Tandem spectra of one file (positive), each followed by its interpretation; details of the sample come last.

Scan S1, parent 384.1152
136.0629	12.3 C7H8N2O+•
162.0774	15.1 C7H8N5+
188.0545	6.9 C7H10NO5+ loss of C7H8N4O3
189.0593	2.8
192.0521	11.9
206.0662	4.1
234.0640	9.8
252.0720	100.0 C9H10N5O4+ (*n1cnc2c(NC(CC(=O)O)C(=O)O)ncnc21)
253.0772	9.2
384.1158	73.4 precursor
Interpretation: S-N6-succinyladenosine, C14H17N5O8, [M+H]+, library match (level 2). SMILES O=C(O)CC(Nc1ncnc2c1ncn2C1OC(CO)C(O)C1O)C(=O)O. Retention 3.3 min.

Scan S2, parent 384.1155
135.0679	3.0
136.0618	6.2 C5H6N5+ protonated adenine
162.0777	16.2 C7H8N5+
188.0576	18.1 C10H8N2O2+•
192.0518	11.1 C7H6N5O2+ loss of C7H12O6
206.0661	7.1
207.0726	2.2
234.0629	7.7
252.0730	100.0
253.0761	8.9
384.1145	51.9 precursor
Interpretation: S-N6-succinyladenosine, C14H17N5O8, [M+H]+, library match (level 2). SMILES O=C(O)CC(Nc1ncnc2c1ncn2C1OC(CO)C(O)C1O)C(=O)O. Retention 3.3 min.

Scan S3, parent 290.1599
84.0430	8.1 C4H6NO+
85.0290	18.6 C4H5O2+
101.0228	7.5 C4H5O3+ loss of C9H19NO3
102.0230	4.4
129.0591	7.1
130.0544	8.4
149.9877	5.3
166.0402	4.1
170.0274	3.5
185.0474	5.0
210.9171	3.6
217.0037	3.7
231.0863	6.6 C10H15O6+ loss of C3H9N
290.1595	100.0 precursor
Interpretation: Lipid: CAR 6:1;O2 (C13H23NO6, [M+H]+). Retention 3.4 min.

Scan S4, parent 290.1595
84.0421	2.0
85.0286	7.3 C4H5O2+
129.0541	12.0 C6H9O3+ loss of C7H15NO3
130.0494	2.3 C5H8NO3+ loss of C8H16O3
166.9820	1.8
177.0278	1.6
185.0459	2.4
186.0516	1.5 C8H10O5+•
231.0474	1.6
231.0824	5.7
233.0685	1.4
245.0930	1.6
284.0818	1.5
290.1595	100.0 precursor
Interpretation: Ion C13H24NO6+, likely [M+H]+ of C13H23NO6; structure open. Class: Fatty Acyls. Retention 3.4 min.

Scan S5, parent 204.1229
127.0422	8.3
129.0366	10.2
132.1012	10.2 C6H14NO2+ loss of C3H4O2
143.9994	7.8
144.9937	10.0
158.0166	14.5
158.1176	100.0 C8H16NO2+ loss of CH2O2
162.0898	7.8
163.0232	11.1
163.9786	9.0
183.0226	10.0
184.0272	8.3
186.1123	27.2 C9H16NO3+ loss of H2O
204.1236	33.2 precursor
Interpretation: The ion is C9H18NO4+. Retention 4.2 min.

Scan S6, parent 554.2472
148.0074	1.7
264.0252	1.3
476.2385	1.3
484.1884	2.0 C26H23FN7O2+ loss of CH10O3
488.2105	1.4
500.2144	6.4
501.2197	2.6
506.2325	2.5 C26H29FN7O3+ loss of CH4O2
518.2247	17.3 C27H30N6O5+•
519.2365	4.4
536.1687	1.7
536.2368	17.2 C27H31FN7O4+ loss of H2O
537.2370	4.8
554.2458	100.0 precursor
Interpretation: Best formula C27H32FN7O5 as [M+H]+; not identified further. Retention 5.3 min.

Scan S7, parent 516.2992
126.0219	23.2 C2H8NO3S+
159.1170	4.2
173.1337	2.4
213.1638	4.0
337.2531	18.1
338.2542	3.4
355.2673	5.9 C21H39O2S+ loss of C5H7NO5
462.2662	28.8 C26H40NO4S+ loss of 3 H2O
463.2709	6.0
480.2785	100.0 C26H42NO5S+ loss of 2 H2O
481.2822	24.9
482.2808	8.6
498.2845	7.7 C26H44NO6S+ loss of H2O
516.3043	3.3
Interpretation: [M+H]+, C26H45NO7S, CC(CCC(=O)NCCS(=O)(=O)O)C1CCC2C3C(O)C(O)C4CC(O)CCC4(C)C3CCC12C, taurohyocholic acid [level 2]. Retention 5.4 min.

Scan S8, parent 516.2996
126.0220	18.8 C2H8NO3S+
159.1182	3.0
161.1345	2.5
199.1491	3.1
208.0629	3.0
319.2398	2.5 C24H31+ loss of C2H15NO7S
337.2526	9.2
355.2644	5.4
462.2668	22.2 C26H40NO4S+ loss of 3 H2O
463.2734	6.0
480.2782	100.0 C26H42NO5S+ loss of 2 H2O
481.2812	26.7
482.2829	7.7
498.2862	9.4 C26H44NO6S+ loss of H2O
Interpretation: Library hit: taurohyocholic acid; C26H45NO7S; [M+H]+; CC(CCC(=O)NCCS(=O)(=O)O)C1CCC2C3C(O)C(O)C4CC(O)CCC4(C)C3CCC12C. Retention 5.4 min.

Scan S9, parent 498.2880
126.0212	64.8 C2H8NO3S+
128.0160	7.5 C5H6NOS+
133.1015	8.1 C10H13+
143.0943	7.3
173.1353	12.5 C10H21S+
281.2202	7.8
338.2522	7.0
355.2692	8.3
356.2693	9.8
450.2701	8.0
462.2675	8.3 C26H40NO4S+ loss of 2 H2O
480.2771	100.0 C26H42NO5S+ loss of H2O
481.2782	28.2
498.2920	33.7 precursor
Interpretation: The ion is C26H44NO6S+. May be an in-source fragment. Retention 5.5 min.

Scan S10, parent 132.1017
86.0966	100.0 C5H12N+ loss of CH2O2
87.0975	11.4
98.9853	5.1
114.0856	5.6
132.1011	50.1 precursor
Interpretation: Ion C6H14NO2+, likely [M+H]+ of C6H13NO2; structure open. Retention 5.9 min.
Candidates for C6H13NO2 [M+H]+, with the chance of each: Leucine, CC(C)CC(N)C(=O)O, p=0.30; something else, p=0.70

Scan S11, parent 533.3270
126.0214	17.5 C2H8NO3S+
148.0051	9.6
208.0633	13.0 C7H14NO4S+
227.1431	14.3 C16H19O+
319.2386	10.8
337.2578	21.3 C17H37O6+ loss of C9H12N2OS
413.2689	11.7
462.2679	100.0 C26H40NO4S+ loss of H9NO3
463.2769	25.5 C26H41NO4S+•
480.2788	22.8 C26H42NO5S+ loss of 2 H2O + NH3
481.2874	9.3
498.2881	43.3 C26H44NO6S+ loss of H2O + NH3
499.2972	9.6
516.2990	47.2 C26H46NO7S+ loss of NH3
Interpretation: C26H45NO7S, [M+NH4]+: Taurocholic acid or an isomer (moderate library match). CC(CCC(O)=NCCS(=O)(=O)O)C1CCC2C3C(O)CC4CC(O)CCC4(C)C3CC(O)C12C. Retention 5.9 min.

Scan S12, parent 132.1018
86.0961	86.8 C5H12N+ loss of CH2O2
113.9602	11.2
116.0726	7.2
132.1019	100.0 precursor
Interpretation: Ion C6H14NO2+, likely [M+H]+ of C6H13NO2; structure open. Retention 6.0 min.
Candidates for C6H13NO2 [M+H]+, with the chance of each: Leucine, CC(C)CC(N)C(=O)O, p=0.14; Isoleucine, CCC(C)C(N)C(=O)O, p=0.07; something else, p=0.79

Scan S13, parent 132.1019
86.0959	100.0 C5H12N+ loss of CH2O2
109.0282	11.6
112.9684	7.0
120.0210	5.3
129.0198	8.5
132.1024	41.6 precursor
Interpretation: Ion C6H14NO2+, likely [M+H]+ of C6H13NO2; structure open. Class: Carboxylic acids and derivatives. Retention 6.0 min.
Candidates for C6H13NO2 [M+H]+, with the chance of each: Isoleucine, CCC(C)C(N)C(=O)O, p=0.30; Leucine, CC(C)CC(N)C(=O)O, p=0.04; something else, p=0.66

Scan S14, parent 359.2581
159.1172	5.6 C12H15+
171.1185	6.3
197.1337	4.1
199.1461	4.9 C15H19+ loss of C8H16O3
213.1632	4.6 C16H21+ loss of C7H14O3
239.1794	8.0 C18H23+ loss of C5H12O3
254.2010	3.8
259.1690	5.0 C17H23O2+ loss of C6H12O
305.2269	3.6
323.2338	9.3 C23H31O+ loss of 2 H2O
341.2478	100.0 C23H33O2+ loss of H2O
342.2510	25.6
343.2534	6.8
359.2581	43.1 precursor
Interpretation: The ion is C23H35O3+. Retention 6.4 min.

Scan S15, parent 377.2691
135.1147	6.3
147.1173	6.3 C11H15+
175.1486	6.1 C13H19+
185.1314	8.2 C14H17+ loss of C9H20O4
199.1470	6.1 C15H19+ loss of C8H18O4
213.1632	9.6 C16H21+ loss of C7H16O4
227.1766	7.1
233.1571	9.8
245.1506	6.1
281.2219	10.7
323.2387	12.2
341.2478	100.0 C23H33O2+ loss of 2 H2O
342.2515	23.9
359.2585	30.8 C23H35O3+ loss of H2O
Interpretation: The ion is C23H37O4+. Class: Steroids and steroid derivatives. Retention 6.4 min.

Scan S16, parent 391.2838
105.0743	8.6
117.0691	7.0 C9H9+
159.1167	27.1 C12H15+
199.1486	8.1 C15H19+ loss of C9H20O4
201.1666	10.0
239.1864	6.7
337.2547	10.2
355.2613	78.6 C24H35O2+ loss of 2 H2O
356.2673	29.9
371.2563	8.9
373.2745	100.0 C24H37O3+ loss of H2O
374.2800	24.6
389.2637	10.1
391.2837	62.0 precursor
Interpretation: The ion is C24H39O4+. Class: Steroids and steroid derivatives. Retention 6.5 min.

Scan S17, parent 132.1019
86.0964	90.0 C5H12N+ loss of CH2O2
91.9049	8.7
113.9659	13.8
114.0172	6.2
116.9522	5.1
132.1010	100.0 precursor
Interpretation: Ion C6H14NO2+, likely [M+H]+ of C6H13NO2; structure open. Retention 6.5 min.
Candidates for C6H13NO2 [M+H]+, with the chance of each: Isoleucine, CCC(C)C(N)C(=O)O, p=0.30; Leucine, CC(C)CC(N)C(=O)O, p=0.04; something else, p=0.66

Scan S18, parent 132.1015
86.0969	98.8 C5H12N+ loss of CH2O2
87.0981	4.2
104.0076	5.2
108.9863	4.0
132.1010	100.0 precursor
Interpretation: Ion C6H14NO2+, likely [M+H]+ of C6H13NO2; structure open. Retention 6.6 min.
Candidates for C6H13NO2 [M+H]+, with the chance of each: Leucine, CC(C)CC(N)C(=O)O, p=0.30; something else, p=0.70

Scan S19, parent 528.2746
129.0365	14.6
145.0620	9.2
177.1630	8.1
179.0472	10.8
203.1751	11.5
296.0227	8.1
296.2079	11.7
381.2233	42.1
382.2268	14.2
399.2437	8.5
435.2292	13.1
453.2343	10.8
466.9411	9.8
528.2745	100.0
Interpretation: Unknown. Retention 6.8 min.

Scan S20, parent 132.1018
86.0967	84.4 C5H12N+ loss of CH2O2
87.0195	2.2
101.0196	5.1
115.9621	3.5
121.0360	3.9
132.1024	100.0 precursor
Interpretation: Ion C6H14NO2+, likely [M+H]+ of C6H13NO2; structure open. Retention 7.6 min.
Candidates for C6H13NO2 [M+H]+, with the chance of each: Isoleucine, CCC(C)C(N)C(=O)O, p=0.30; Leucine, CC(C)CC(N)C(=O)O, p=0.05; something else, p=0.65

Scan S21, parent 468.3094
104.1071	15.0 C5H14NO+
163.0141	2.8
166.0613	3.1
179.0474	5.2
184.0735	92.5 C5H15NO4P+
302.0185	2.6
308.0982	6.2
313.2746	4.7 C19H37O3+ loss of C3H10NO4P
398.3758	2.4
435.3028	2.5
450.2990	6.8 C22H45NO6P+ loss of H2O
463.2303	11.0
463.7414	3.8
468.3094	100.0 precursor
Interpretation: [M+H]+ of LPC 14:0, C22H46NO7P (rule-based lipid annotation). Retention 7.7 min.

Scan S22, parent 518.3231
86.0979	7.4
88.0367	4.4
104.1079	17.0
184.0730	100.0 C5H15NO4P+
185.0767	5.2
188.9991	4.3
198.9084	4.2
258.1206	6.3
395.0075	4.2
487.1545	4.7
511.2728	4.6
515.8864	4.1
516.7554	4.1
518.3246	89.1 precursor
Interpretation: Level 3: LPC 18:3 | C26H48NO7P | [M+H]+. Retention 7.8 min.

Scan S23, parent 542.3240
86.0968	4.3 C5H12N+
104.1056	27.6 C5H14NO+
124.9999	10.2 C2H6O4P+
136.0628	3.2
184.0729	75.2 C5H15NO4P+
335.2653	3.2
395.4851	3.4
474.4522	3.4
481.2309	5.0
498.4885	3.5
540.2574	3.9
540.3075	24.9
540.3558	5.7
542.3243	100.0 precursor
Interpretation: LPC 20:5, C28H48NO7P, [M+H]+; lysophosphatidylcholine by its class-specific fragments. Retention 7.9 min.

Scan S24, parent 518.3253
86.0949	3.4 C5H12N+
104.1068	21.7 C5H14NO+
119.0894	1.8
125.0018	5.2
166.0632	4.1 C5H13NO3P+
184.0735	79.1 C5H15NO4P+
185.0760	4.9
498.4929	2.6
500.3074	3.0
516.2660	2.1
518.3239	100.0 precursor
Interpretation: Fragments are those of a lysophosphatidylcholine. Mass fits LPC 18:3, C26H48NO7P, as [M+H]+. Retention 7.9 min.

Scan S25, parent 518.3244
86.0975	6.6
104.1064	16.4 C5H14NO+
125.0013	5.1
163.0232	2.5
166.0594	3.7
184.0727	55.4 C5H15NO4P+
185.0744	5.9
199.0651	2.4
342.7666	3.0
436.1540	2.8
500.3184	5.3
511.2638	2.8
516.3082	3.6
518.3253	100.0 precursor
Interpretation: lysophosphatidylcholine; LPC 18:3; C26H48NO7P; [M+H]+. The chain is known only by its carbons and double bonds. Retention 7.9 min.

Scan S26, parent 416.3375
85.0286	19.2 C4H5O2+
119.0857	23.3 C9H11+
120.0887	4.9
135.0785	5.9
144.1011	3.0 C7H14NO2+
145.0499	7.9 C6H9O4+
197.1337	2.5
199.1541	3.1
237.2219	3.3 C16H29O+ loss of C7H17NO4
255.2150	2.9
389.1901	3.0
397.3155	7.6
398.3135	2.9
416.3375	100.0 precursor
Interpretation: [M+H]+ of CAR 16:0;O, C23H45NO5 (rule-based lipid annotation). Retention 7.9 min.

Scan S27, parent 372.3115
76.0395	2.1 C2H6NO2+
85.0281	21.4 C4H5O2+
172.8283	2.5
201.1384	2.3
219.1710	2.1
253.0807	2.2
272.8616	2.4
282.8372	3.2
313.2372	8.8 C18H33O4+ loss of C3H9N
314.2334	3.0 C17H32NO4+ loss of C4H10
315.2442	2.7
322.1516	2.4
325.9644	2.3
372.3113	100.0 precursor
Interpretation: The ion is C21H42NO4+. Retention 8.0 min.

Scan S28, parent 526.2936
79.0547	2.6
93.0711	2.6
105.0711	2.2
119.0877	2.1
131.0847	2.3
145.1005	3.1
354.2796	2.9
385.2743	100.0 C25H37O3+ loss of C2H8NO4P
386.2774	21.6
387.2808	3.7
524.2758	4.3
526.2938	26.1 precursor
Interpretation: Fragments are those of a lysophosphatidylethanolamine. Mass fits LPE 22:6, C27H44NO7P, as [M+H]+. The chain is known only by its carbons and double bonds. Retention 8.1 min.

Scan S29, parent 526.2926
79.0511	3.3
91.0549	2.9
93.0684	3.3
105.0711	6.6
145.0988	2.8
147.1160	3.0
159.1216	2.8
184.0780	3.4
385.2730	100.0 C25H37O3+ loss of C2H8NO4P
386.2771	16.5
387.2834	6.3
411.0255	3.2
524.2700	3.7
526.2905	22.9 precursor
Interpretation: lysophosphatidylethanolamine; LPE 22:6; C27H44NO7P; [M+H]+. Retention 8.1 min.

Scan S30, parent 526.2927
93.0690	1.4 C7H9+
173.0191	1.4 C3H10O6P+
216.0623	2.9 C5H15NO6P+
311.2365	1.4 C22H31O+
354.2799	3.0 C24H36NO+ loss of C3H9O6P
385.2736	32.3 C25H37O3+ loss of C2H8NO4P
386.2774	7.5
387.2808	1.5
481.2338	3.5 C25H38O7P+ loss of C2H7N
483.2502	1.3
508.2827	16.8 C27H43NO6P+ loss of H2O
509.2844	3.3
524.2753	8.4
526.2925	100.0 precursor
Interpretation: Lipid: LPE 22:6 (C27H44NO7P, [M+H]+). Retention 8.2 min.

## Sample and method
Organism or sample type: Mus musculus
Acquired on: maXis
Health: autism spectrum disorder model
Study: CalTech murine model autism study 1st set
